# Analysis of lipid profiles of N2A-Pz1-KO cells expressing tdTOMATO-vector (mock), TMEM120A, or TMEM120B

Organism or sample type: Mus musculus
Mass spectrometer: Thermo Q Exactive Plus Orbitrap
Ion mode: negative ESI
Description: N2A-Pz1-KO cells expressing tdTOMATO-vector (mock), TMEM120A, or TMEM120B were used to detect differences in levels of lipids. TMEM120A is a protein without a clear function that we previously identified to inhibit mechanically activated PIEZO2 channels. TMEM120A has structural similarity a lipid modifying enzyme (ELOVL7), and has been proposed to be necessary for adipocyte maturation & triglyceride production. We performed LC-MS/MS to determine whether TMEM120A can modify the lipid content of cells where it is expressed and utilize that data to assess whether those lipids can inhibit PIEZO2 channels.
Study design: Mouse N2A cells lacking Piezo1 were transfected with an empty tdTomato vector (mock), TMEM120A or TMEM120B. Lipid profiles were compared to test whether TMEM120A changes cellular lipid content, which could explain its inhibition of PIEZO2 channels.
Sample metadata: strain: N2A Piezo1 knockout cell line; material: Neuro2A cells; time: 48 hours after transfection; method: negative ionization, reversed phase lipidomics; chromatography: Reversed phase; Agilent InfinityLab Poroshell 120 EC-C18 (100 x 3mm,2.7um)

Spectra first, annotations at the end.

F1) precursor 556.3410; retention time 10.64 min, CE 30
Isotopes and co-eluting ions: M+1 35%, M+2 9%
97.0284 12 C5H5O2-
97.0333 10
196.0368 10 C5H11NO5P-
259.1553 7
327.3225 8
359.2957 100 C24H39O2-
F2) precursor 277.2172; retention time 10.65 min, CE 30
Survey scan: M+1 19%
59.0137 2 C2H3O2-
121.0295 1 C7H5O2-
233.2277 1 C17H29- loss of CO2
259.2070 1 C18H27O- loss of H2O
275.2015 1
277.2173 100 C18H29O2- (precursor)
F3) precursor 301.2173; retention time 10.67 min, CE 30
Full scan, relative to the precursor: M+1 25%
59.0137 11 C2H3O2-
97.0321 4
163.0054 1
186.9556 1
203.1806 5 C15H23- loss of C5H6O2
226.9173 1
257.2278 20 C19H29- loss of CO2
294.0487 1
301.2174 100 C20H29O2- (precursor)
F4) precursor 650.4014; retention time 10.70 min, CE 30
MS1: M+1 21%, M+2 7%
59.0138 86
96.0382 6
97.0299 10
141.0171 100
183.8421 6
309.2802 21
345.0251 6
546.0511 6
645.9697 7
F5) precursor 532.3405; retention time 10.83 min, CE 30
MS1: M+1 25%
78.9591 2
97.0302 1
140.0118 3
196.0381 7 C5H11NO5P-
214.0488 2
335.2956 100 C22H39O2-
532.3413 10 C27H51NO7P- (precursor)
F6) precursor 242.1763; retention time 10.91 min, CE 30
84.0092 2 C3H2NO2-
97.0260 2
97.0320 2
108.9889 2
181.1601 22 C12H21O- loss of CH3NO2
224.1664 3 C13H22NO2- loss of H2O
225.1498 38 C13H21O3- loss of NH3
242.1773 100 C13H24NO3- (precursor)
F7) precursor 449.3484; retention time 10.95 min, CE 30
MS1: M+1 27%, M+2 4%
59.0137 100 C2H3O2-
97.0310 1
121.0296 2
203.0338 2
389.3288 2
F8) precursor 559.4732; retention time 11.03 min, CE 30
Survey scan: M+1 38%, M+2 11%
97.0308 8
279.2330 100 C18H31O2-
284.2980 5
362.3159 7
427.7028 6
F9) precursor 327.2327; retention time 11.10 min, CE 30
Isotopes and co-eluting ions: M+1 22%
59.0137 33 C2H3O2-
66.8935 2
69.0345 3 C4H5O-
97.0316 5
107.0869 2 C8H11-
121.1021 4 C9H13-
133.1017 2 C10H13-
135.1177 7 C10H15-
147.1178 3 C11H15-
149.1329 3 C11H17-
175.1494 3 C13H19-
177.1647 6 C13H21-
229.1957 20 C17H25- loss of C5H6O2
249.1859 5 C16H25O2- loss of C6H6
255.2333 3
270.0110 3
283.2433 87 C21H31- loss of CO2
327.2329 100 C22H31O2- (precursor)
F10) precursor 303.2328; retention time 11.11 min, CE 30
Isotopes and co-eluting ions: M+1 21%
59.0138 10 C2H3O2-
83.0505 1 C5H7O-
96.0921 1
97.0268 1
115.9619 1
155.1614 1
163.0386 1
205.1963 2 C15H25- loss of C5H6O2
231.2124 1 C17H27- loss of C3H4O2
259.2432 12 C19H31- loss of CO2
285.2215 1 C20H29O- loss of H2O
303.2330 100 C20H31O2- (precursor)
F11) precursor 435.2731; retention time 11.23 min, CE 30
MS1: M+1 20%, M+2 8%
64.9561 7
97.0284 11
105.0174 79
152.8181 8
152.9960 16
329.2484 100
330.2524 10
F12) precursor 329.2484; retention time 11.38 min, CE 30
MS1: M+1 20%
59.0137 6 C2H3O2-
83.0501 1 C5H7O-
97.0301 2 C5H5O2-
127.0770 1 C7H11O2-
231.2121 2 C17H27- loss of C5H6O2
251.2029 1 C16H27O2- loss of C6H6
274.0843 1
285.2592 14 C21H33- loss of CO2
311.2375 2 C22H31O- loss of H2O
329.2487 100 C22H33O2- (precursor)
F13) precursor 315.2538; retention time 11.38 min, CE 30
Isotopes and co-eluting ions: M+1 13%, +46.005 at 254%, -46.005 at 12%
59.0137 4 C2H3O2-
97.0303 1
255.2331 100 C16H31O2- loss of C2H4O2
F14) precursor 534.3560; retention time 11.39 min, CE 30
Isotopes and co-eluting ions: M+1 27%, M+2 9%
78.9590 3
140.0118 2
196.0380 7 C5H11NO5P-
214.0483 2
255.2330 23 C16H31O2-
256.2362 21
337.3112 100 C22H41O2-
534.3566 8 C27H53NO7P- (precursor)
F15) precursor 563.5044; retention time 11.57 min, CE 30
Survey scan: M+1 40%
97.0315 1
281.2487 100 C18H33O2-
439.5203 1
F16) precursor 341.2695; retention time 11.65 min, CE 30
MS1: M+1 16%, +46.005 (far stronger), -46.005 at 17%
58.0255 4
59.0138 9 C2H3O2-
70.9957 3
72.0718 23
97.0275 5
97.0327 5
113.0252 4
279.2351 7
281.2487 100 C18H33O2- loss of C2H4O2
285.9500 4
309.1075 4
F17) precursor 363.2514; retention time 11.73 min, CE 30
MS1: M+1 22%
59.0137 11 C2H3O2-
97.0308 1
281.2486 100 C18H33O2- loss of C2H3NaO2
363.2518 19 C20H36NaO4- (precursor)
F18) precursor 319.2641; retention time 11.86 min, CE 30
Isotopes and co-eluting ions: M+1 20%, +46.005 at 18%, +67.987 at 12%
59.0136 5 C2H3O2-
97.0318 3
104.0352 2
255.2336 21 C16H31O2- loss of C5H4
257.2403 3
319.2639 100 C21H35O2- (precursor)
F19) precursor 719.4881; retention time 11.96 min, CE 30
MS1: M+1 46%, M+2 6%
63.0259 9
64.8916 9
97.0309 83
152.9963 10 C3H6O5P-
227.2017 100 C14H27O2-
253.2180 44 C16H29O2-
255.2334 38 C16H31O2-
281.2483 94 C18H33O2-
307.8976 9
363.4007 12 C26H51-
563.9046 10
719.4893 34 C38H72O10P- (precursor)
F20) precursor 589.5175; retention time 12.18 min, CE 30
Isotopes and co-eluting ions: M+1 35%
97.0320 1
283.2644 100 C18H35O2-
589.5178 18 C36H70NaO4- (precursor)

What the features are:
F1 (556.3410): [M-H]- of LPE 24:4, C29H52NO7P (rule-based lipid annotation). Double-bond position and branching are not determined.
F2 (277.2172): The ion is C18H29O2-.
F3 (301.2173): The ion is C20H29O2-. Class: Fatty Acyls.
F4 (650.4014): No annotation.
F5 (532.3405): LPE 22:2, C27H52NO7P, [M-H]-; lysophosphatidylethanolamine by its class-specific fragments.
F6 (242.1763): Ion C13H24NO3-, likely [M-H]- of C13H25NO3; structure open.
Possible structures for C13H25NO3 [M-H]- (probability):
  13-amino-13-oxotridecanoic acid, NC(=O)CCCCCCCCCCCC(=O)O (in silico) 0.17
  something else 0.83
F7 (449.3484): Level 4: C24H50O7 | [M-H]-.
F8 (559.4732): The ion is C36H63O4-.
F9 (327.2327): Level 3: C22H32O2 | [M-H]- | FA 22:6 or isomer. The chain is known only by its carbons and double bonds.
F10 (303.2328): Ion C20H31O2-, likely [M-H]- of C20H32O2; structure open.
F11 (435.2731): Unknown.
F12 (329.2484): Ion C22H33O2-, likely [M-H]- of C22H34O2; structure open.
F13 (315.2538): The ion is C18H35O4-.
F14 (534.3560): LPE 22:1, C27H54NO7P, [M-H]-; lysophosphatidylethanolamine by its class-specific fragments. Double-bond position and branching are not determined.
F15 (563.5044): The ion is C36H67O4-.
F16 (341.2695): The ion is C20H37O4-.
F17 (363.2514): The ion is C20H36NaO4-. Another ion of the same compound would help confirm this.
F18 (319.2641): The ion is C21H35O2-.
F19 (719.4881): [M-H]- of PG 32:1, C38H73O10P (rule-based lipid annotation). Only the total of carbons and double bonds is known.
F20 (589.5175): The ion is C36H70NaO4-. Another ion of the same compound would help confirm this.
